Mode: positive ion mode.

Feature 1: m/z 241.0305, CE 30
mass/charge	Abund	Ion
74.007	45	C2H4NS+ (loss of C4H9NO4S)
74.024	265	C2H4NO2+ (loss of C4H9NO2S2)
120.011	748	C3H6NO2S+ (loss of C3H7NO2S)
122.027	467	C3H8NO2S+ (loss of C3H5NO2S)
151.983	999	C3H6NO2S2+ (loss of C3H7NO2)
153.999	75	C3H8NO2S2+ (loss of C3H5NO2)
169.097	83
171.113	51
193.133	74
195.025	69	C5H11N2O2S2+ (loss of CH2O2)
207.113	63
224.139	43
239.139	96
241.031	139	C6H13N2O4S2+ precursor
Annotation: Cystine, C6H12N2O4S2, [M+H]+, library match (level 2). SMILES NC(CSSCC(N)C(=O)O)C(=O)O. (Organic acids and derivatives / Carboxylic acids and derivatives). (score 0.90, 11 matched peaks). Eluted at 759 s.

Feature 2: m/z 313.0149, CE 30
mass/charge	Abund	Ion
74.007	738	C2H4NS+
102.001	131	C3H4NOS+
117.996	92	C3H4NO2S+ (loss of C5H9NO5S)
120.011	854	C3H6NO2S+ (loss of C5H7NO5S)
122.027	142	C3H8NO2S+ (loss of C5H5NO5S)
148.006	999	C4H6NO3S+ (loss of C4H7NO4S)
151.983	190
161.968	87
162.022	84	C5H8NO3S+ (loss of C3H5NO4S)
164.028	87
177.999	175
191.996	348	C5H6NO5S+ (loss of C3H7NO2S)
205.957	105	C5H4NO4S2+ (loss of C3H9NO3)
205.994	69	C6H8NO3S2+ (loss of C2H5NO4)
Annotation: Likely formula C8H12N2O7S2 ([M+H]+, ion C8H13N2O7S2+). Likely class: Carboxylic acids and derivatives. (p = 0.99). Eluted at 759 s.
Candidates for C8H12N2O7S2 [M+H]+, with the chance of each: 0.46 NC(CSSCC(NC(=O)C(=O)O)C(=O)O)C(=O)O | 0.05 NC(CSSCC(N)C(=O)OC(=O)O)C(=O)OC=O | 0.49 other

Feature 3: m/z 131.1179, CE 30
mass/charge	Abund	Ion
72.045	161	C3H6NO+ (loss of C3H9N)
72.081	564	C4H10N+ (loss of C2H5NO)
73.048	40
74.052	31
114.091	999	C6H12NO+ (loss of NH3)
115.095	285
116.098	251
131.118	199	C6H15N2O+ precursor
Annotation: C6H14N2O, seen as [M+H]+. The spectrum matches N-acetylputrescine, CC(=O)NCCCCN (MSI level 2). Compound class: Organic acids and derivatives / Carboximidic acids and derivatives. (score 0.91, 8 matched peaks). Eluted at 760 s.

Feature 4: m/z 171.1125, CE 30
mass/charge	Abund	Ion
72.045	44	C3H6NO+ (loss of C5H9NO)
72.081	143	C4H10N+ (loss of C4H5NO2)
89.071	57	C3H9N2O+ (loss of C5H6O)
100.112	147	C6H14N+ (loss of C2HNO2)
109.065	144	C7H9O+ (loss of CH6N2O)
114.091	46	C6H12NO+ (loss of C2H3NO)
123.081	43
125.096	43
125.107	164	C7H13N2+ (loss of CH2O2)
126.091	50	C7H12NO+ (loss of CH3NO)
152.071	47
155.117	52
169.097	43
171.112	999	C8H15N2O2+ precursor
Annotation: The ion is C8H15N2O2+. (p = 0.99). Eluted at 762 s.

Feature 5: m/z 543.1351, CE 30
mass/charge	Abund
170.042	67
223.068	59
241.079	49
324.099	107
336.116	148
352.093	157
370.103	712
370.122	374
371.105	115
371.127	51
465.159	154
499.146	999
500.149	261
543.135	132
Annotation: No confident match or formula. Eluted at 762 s.

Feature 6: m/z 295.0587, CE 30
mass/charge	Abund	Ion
74.006	127	C2H4NS+
100.022	157	C4H6NS+ (loss of C5H9NO7)
146.027	315	C5H8NO2S+ (loss of C4H7NO5)
156.011	336	C6H6NO2S+ (loss of C3H9NO5)
162.022	177	C5H8NO3S+ (loss of C4H7NO4)
174.022	159	C6H8NO3S+ (loss of C3H7NO4)
190.016	159	C6H8NO4S+ (loss of C3H7NO3)
192.032	575	C6H10NO4S+ (loss of C3H5NO3)
213.033	139	C8H9N2O3S+ (loss of CH6O4)
214.016	896	C8H8NO4S+ (loss of CH7NO3)
231.043	127	C8H11N2O4S+ (loss of CH2O2 + H2O)
232.027	223	C8H10NO5S+ (loss of CH5NO2)
241.027	542	C9H9N2O4S+ (loss of 3 H2O)
259.038	999	C9H11N2O5S+ (loss of 2 H2O)
Annotation: Likely formula C9H14N2O7S ([M+H]+, ion C9H15N2O7S+). Likely class: Carboxylic acids and derivatives. (p = 0.91). Eluted at 762 s.

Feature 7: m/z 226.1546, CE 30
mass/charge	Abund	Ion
70.066	76	C4H8N+ (loss of C7H12N2O2)
84.045	47	C4H6NO+ (loss of C7H14N2O)
84.081	67	C5H10N+ (loss of C6H10N2O2)
99.092	46	C5H11N2+ (loss of C6H9NO2)
121.101	46	C9H13+ (loss of C2H7N3O2)
123.081	86	C8H11O+ (loss of C3H9N3O)
125.071	98	C6H9N2O+ (loss of C5H11NO)
136.972	62
137.107	73	C8H13N2+ (loss of C3H7NO2)
165.055	76
209.128	999	C11H17N2O2+ (loss of NH3)
210.132	124
224.128	133
226.155	623	C11H20N3O2+ precursor
Annotation: Likely formula C11H19N3O2 ([M+H]+, ion C11H20N3O2+). (p = 0.80). Eluted at 764 s.

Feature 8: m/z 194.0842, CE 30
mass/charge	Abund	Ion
70.066	32	C4H8N+ (loss of C3H8O3S)
72.081	507	C4H10N+ (loss of C3H6O3S)
88.040	33	C3H6NO2+ (loss of C4H10OS)
105.001	50	C3H5O2S+ (loss of C4H11NO)
120.011	38	C3H6NO2S+ (loss of C4H10O)
123.011	185	C3H7O3S+ (loss of C4H9N)
135.044	42
146.027	127	C5H8NO2S+ (loss of C2H8O)
147.004	31
148.034	43
167.070	47
167.118	88
192.032	37
194.084	999	C7H16NO3S+ precursor
Annotation: The ion is C7H16NO3S+. Likely class: Organic sulfonic acids and derivatives. (p = 0.95). Eluted at 765 s.
Candidates, with the chance of each: 0.15 C=C[N+](C)(C)CCCS(=O)(=O)O as [M]+ (in silico) | 0.08 3-[2-hydroxypropyl(methyl)amino]propane-1-sulfonic acid, CC(O)CN(C)CCCS(=O)(=O)O as [M+H-H2O]+ | 0.06 C[N+](C)(CCO)CCCS(=O)(=O)[O-] as [M+H-H2O]+ | 0.71 other

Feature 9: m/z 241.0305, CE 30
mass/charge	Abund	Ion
74.007	37	C2H4NS+ (loss of C4H9NO4S)
74.024	220	C2H4NO2+ (loss of C4H9NO2S2)
120.011	682	C3H6NO2S+ (loss of C3H7NO2S)
122.027	442	C3H8NO2S+ (loss of C3H5NO2S)
151.983	999	C3H6NO2S2+ (loss of C3H7NO2)
153.999	77	C3H8NO2S2+ (loss of C3H5NO2)
171.113	54
177.999	36	C5H8NO2S2+ (loss of CH5NO2)
193.133	102
195.025	64	C5H11N2O2S2+ (loss of CH2O2)
207.112	133
224.139	104
239.139	85
241.031	128	C6H13N2O4S2+ precursor
Annotation: C6H12N2O4S2, seen as [M+H]+. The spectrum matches Cystine, NC(CSSCC(N)C(=O)O)C(=O)O (MSI level 2). Class: Organic acids and derivatives > Carboxylic acids and derivatives. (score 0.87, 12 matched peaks). Eluted at 770 s.

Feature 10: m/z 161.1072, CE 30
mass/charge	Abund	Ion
70.066	37
72.081	117	C4H10N+ (loss of C6H3N)
74.088	33
91.114	47
98.097	39
100.022	89
115.032	35
116.098	140
142.086	37
144.081	999	C10H10N+ (loss of NH3)
144.102	31
145.084	133
146.027	177
159.140	59
Annotation: Likely formula C10H12N2 ([M+H]+, ion C10H13N2+). Likely class: Indoles and derivatives. (p = 0.96). Eluted at 770 s.
Candidates for C10H12N2 [M+H]+, with the chance of each: 0.44 Tryptamine, NCCc1c[nH]c2ccccc12 | 0.56 other

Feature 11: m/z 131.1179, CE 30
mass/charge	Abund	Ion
72.045	151	C3H6NO+ (loss of C3H9N)
72.081	592	C4H10N+ (loss of C2H5NO)
73.048	37
74.052	49
86.097	73
114.091	999	C6H12NO+ (loss of NH3)
115.095	307
116.098	337
129.102	22
131.118	193	C6H15N2O+ precursor
Annotation: Level 2: N-acetylputrescine | C6H14N2O | [M+H]+ | CC(=O)NCCCCN. Belongs to Organic acids and derivatives > Carboximidic acids and derivatives. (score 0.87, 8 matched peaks). Eluted at 771 s.

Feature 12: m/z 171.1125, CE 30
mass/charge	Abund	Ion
72.081	145	C4H10N+ (loss of C4H5NO2)
81.070	52	C6H9+ (loss of C2H6N2O2)
89.071	55	C3H9N2O+ (loss of C5H6O)
100.112	138	C6H14N+ (loss of C2HNO2)
109.065	161	C7H9O+ (loss of CH6N2O)
123.080	47
125.096	58
125.107	157	C7H13N2+ (loss of CH2O2)
126.091	44	C7H12NO+ (loss of CH3NO)
142.086	40	C7H12NO2+ (loss of CH3N)
152.070	49
154.086	41	C8H12NO2+ (loss of NH3)
169.097	56
171.113	999	C8H15N2O2+ precursor
Annotation: The ion is C8H15N2O2+. (p = 0.99). Eluted at 772 s.

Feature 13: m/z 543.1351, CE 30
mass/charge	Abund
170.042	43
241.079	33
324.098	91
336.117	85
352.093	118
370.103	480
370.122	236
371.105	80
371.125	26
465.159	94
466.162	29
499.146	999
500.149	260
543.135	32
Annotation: Unknown. Eluted at 773 s.

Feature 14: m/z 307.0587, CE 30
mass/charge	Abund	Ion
84.045	38
84.081	70	C5H10N+
86.006	118	C3H4NS+
102.055	98	C4H8NO2+
129.102	38
130.050	129	C5H8NO3+ (loss of C5H7NO4S)
132.011	999	C4H6NO2S+ (loss of C6H9NO5)
133.015	48
146.027	40
148.060	386	C5H10NO4+ (loss of C5H5NO3S)
220.101	31
243.043	71	C9H11N2O4S+ (loss of CH2O2 + H2O)
261.053	85	C9H13N2O5S+ (loss of CH2O2)
289.048	26
Annotation: Likely formula C10H14N2O7S ([M+H]+, ion C10H15N2O7S+). Likely class: Carboxylic acids and derivatives. (p = 0.97). Eluted at 774 s.
Candidates for C10H14N2O7S [M+H]+, with the chance of each: 0.16 O=C(O)CCC(NC(=O)C1CSC(C(=O)O)N1)C(=O)O (in silico) | 0.06 O=C(O)CCC(NC(=O)C1NC(C(=O)O)CS1)C(=O)O (in silico) | 0.78 other

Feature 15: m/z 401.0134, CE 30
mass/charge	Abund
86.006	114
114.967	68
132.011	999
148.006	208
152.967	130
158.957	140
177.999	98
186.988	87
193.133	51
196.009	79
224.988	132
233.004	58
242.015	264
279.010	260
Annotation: Unknown. Eluted at 775 s.

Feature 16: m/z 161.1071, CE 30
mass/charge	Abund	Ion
70.066	22
72.081	47	C4H10N+ (loss of C6H3N)
91.114	33
100.022	35
114.037	20
116.098	35
126.091	50
144.081	999	C10H10N+ (loss of NH3)
145.084	133
146.027	78
Annotation: Likely formula C10H12N2 ([M+H]+, ion C10H13N2+). Likely class: Indoles and derivatives. (p = 0.98). Eluted at 781 s.
Candidates for C10H12N2 [M+H]+, with the chance of each: 0.45 Tryptamine, NCCc1c[nH]c2ccccc12 | 0.55 other

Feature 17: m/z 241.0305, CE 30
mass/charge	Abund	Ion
74.006	35	C2H4NS+ (loss of C4H9NO4S)
74.024	232	C2H4NO2+ (loss of C4H9NO2S2)
120.011	630	C3H6NO2S+ (loss of C3H7NO2S)
122.027	387	C3H8NO2S+ (loss of C3H5NO2S)
151.983	999	C3H6NO2S2+ (loss of C3H7NO2)
153.999	71	C3H8NO2S2+ (loss of C3H5NO2)
171.113	29
177.999	40	C5H8NO2S2+ (loss of CH5NO2)
193.133	71
195.025	76	C5H11N2O2S2+ (loss of CH2O2)
207.112	82
224.139	80
239.138	45
241.030	140	C6H13N2O4S2+ precursor
Annotation: C6H12N2O4S2, seen as [M+H]+. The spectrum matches Cystine, NC(CSSCC(N)C(=O)O)C(=O)O (MSI level 2). Compound class: Organic acids and derivatives / Carboxylic acids and derivatives. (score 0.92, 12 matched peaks). Eluted at 781 s.

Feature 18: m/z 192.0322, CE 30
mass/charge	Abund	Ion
72.081	305	C4H10N+ (loss of C2O4S)
74.007	96	C2H4NS+ (loss of C4H6O4)
88.040	229	C3H6NO2+ (loss of C3H4O2S)
100.022	137	C4H6NS+ (loss of C2H4O4)
105.001	117	C3H5O2S+ (loss of C3H5NO2)
116.071	261	C5H10NO2+ (loss of CO2S)
136.076	88
146.027	999	C5H8NO2S+ (loss of CH2O2)
146.060	68
147.004	301
148.075	68
175.983	72
190.107	85
192.032	200	C6H10NO4S+ precursor
Annotation: Likely formula C6H9NO4S ([M+H]+, ion C6H10NO4S+). Likely class: Carboxylic acids and derivatives. (p = 0.94). Eluted at 783 s.
Candidates for C6H9NO4S [M+H]+, with the chance of each: 0.14 thiomorpholine-3,5-dicarboxylic acid, O=C(O)C1CSCC(C(=O)O)N1 | 0.09 2-methyl-1,3-thiazolidine-2,4-dicarboxylic acid, CC1(C(=O)O)NC(C(=O)O)CS1 | 0.05 2-(carboxymethyl)-1,3-thiazolidine-4-carboxylic acid, O=C(O)CC1NC(C(=O)O)CS1 | 0.72 other

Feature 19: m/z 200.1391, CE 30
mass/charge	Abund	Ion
70.066	79	C4H8N+ (loss of C5H10N2O2)
72.081	121	C4H10N+ (loss of C5H8N2O2)
74.097	79	C4H12N+ (loss of C5H6N2O2)
84.081	111	C5H10N+ (loss of C4H8N2O2)
99.056	96	C4H7N2O+ (loss of C5H11NO)
120.012	141
123.081	147	C8H11O+ (loss of CH7N3O)
127.050	87	C5H7N2O2+ (loss of C4H11N)
128.028	77
129.102	110	C6H13N2O+ (loss of C3H5NO)
155.118	88	C8H15N2O+ (loss of CH3NO)
183.113	999	C9H15N2O2+ (loss of NH3)
198.185	298
200.139	573	C9H18N3O2+ precursor
Annotation: The ion is C9H18N3O2+. (p = 0.94). Eluted at 783 s.

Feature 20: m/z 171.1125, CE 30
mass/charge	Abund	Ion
72.081	96	C4H10N+ (loss of C4H5NO2)
81.070	52	C6H9+ (loss of C2H6N2O2)
89.071	48	C3H9N2O+ (loss of C5H6O)
100.112	102	C6H14N+ (loss of C2HNO2)
109.065	164	C7H9O+ (loss of CH6N2O)
111.081	47	C7H11O+ (loss of CH4N2O)
123.080	47
125.096	58
125.107	150	C7H13N2+ (loss of CH2O2)
126.091	50	C7H12NO+ (loss of CH3NO)
152.070	45
154.086	41	C8H12NO2+ (loss of NH3)
169.097	72
171.113	999	C8H15N2O2+ precursor
Annotation: Likely formula C8H14N2O2 ([M+H]+, ion C8H15N2O2+). (p = 0.85). Eluted at 784 s.
Candidates for C8H14N2O2 [M+H]+, with the chance of each: 0.16 2-methyl-5-propan-2-yl-2,5-dihydropyrazine-3,6-diol, CC1N=C(O)C(C(C)C)N=C1O | 0.03 1,5-diazecane-2,6-dione, O=C1CCCCNC(=O)CCN1 | 0.81 other

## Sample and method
Organism: Mus musculus gut microbiota
Instrument: Thermo Q Exactive Orbitrap
Treatment: 13C-inulin
Time: 24 h
Dose: 4 g/L
Material: culture medium of fecal microbiota
Method: HILIC positive mode
Sample metadata: matrix: Media
Title: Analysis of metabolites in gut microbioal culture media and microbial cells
